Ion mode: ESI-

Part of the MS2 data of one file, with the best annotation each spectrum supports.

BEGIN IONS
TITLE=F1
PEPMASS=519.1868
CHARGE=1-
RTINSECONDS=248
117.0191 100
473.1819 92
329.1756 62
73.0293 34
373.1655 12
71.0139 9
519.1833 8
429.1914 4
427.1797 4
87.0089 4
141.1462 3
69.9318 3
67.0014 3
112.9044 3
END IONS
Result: Composition C26H31O11-; not identified further. Estimated probability 0.99.
Fragment ions: 71.0139 C3H3O2-; 73.0293 C3H5O2-; 117.0191 C4H5O4-; 329.1756 C20H25O4-; 373.1655 C21H25O6-; 429.1914 C24H29O7- (loss of C2H2O4); 473.1819 C25H29O9- (loss of CH2O2); 519.1833 C26H31O11- precursor

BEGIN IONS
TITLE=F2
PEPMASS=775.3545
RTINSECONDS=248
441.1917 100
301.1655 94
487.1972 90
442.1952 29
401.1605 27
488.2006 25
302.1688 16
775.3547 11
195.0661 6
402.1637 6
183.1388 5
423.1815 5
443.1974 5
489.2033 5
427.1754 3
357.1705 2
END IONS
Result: Unassigned.

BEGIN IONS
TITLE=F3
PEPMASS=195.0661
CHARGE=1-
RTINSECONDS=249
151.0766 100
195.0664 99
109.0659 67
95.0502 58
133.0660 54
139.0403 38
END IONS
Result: Composition C10H11O4-; not identified further. Estimated probability 1.00.
Fragment ions: 95.0502 C6H7O-; 109.0659 C7H9O- (loss of C3H2O3); 133.0660 C9H9O- (loss of CH2O3); 139.0403 C7H7O3- (loss of C3H4O); 151.0766 C9H11O2- (loss of CO2); 195.0664 C10H11O4- precursor

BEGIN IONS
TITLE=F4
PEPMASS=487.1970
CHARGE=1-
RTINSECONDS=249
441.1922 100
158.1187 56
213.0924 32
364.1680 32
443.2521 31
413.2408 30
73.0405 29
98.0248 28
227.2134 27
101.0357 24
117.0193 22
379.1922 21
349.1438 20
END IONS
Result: Composition C26H31O9-; not identified further. Estimated probability 0.98.
Fragment ions: 117.0193 C4H5O4-; 213.0924 C14H13O2-; 349.1438 C22H21O4-; 364.1680 C23H24O4-•; 379.1922 C24H27O4-; 441.1922 C25H29O7- (loss of CH2O2)

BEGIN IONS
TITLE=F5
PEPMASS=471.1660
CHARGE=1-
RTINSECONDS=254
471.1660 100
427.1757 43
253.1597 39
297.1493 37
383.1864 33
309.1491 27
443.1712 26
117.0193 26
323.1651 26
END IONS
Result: Composition C25H27O9-; not identified further. Estimated probability 0.98.
Fragment ions: 117.0193 C4H5O4-; 253.1597 C18H21O-; 297.1493 C19H21O3-; 309.1491 C20H21O3-; 323.1651 C21H23O3-; 383.1864 C23H27O5- (loss of C2O4); 427.1757 C24H27O7- (loss of CO2); 443.1712 C24H27O8- (loss of CO); 471.1660 C25H27O9- precursor
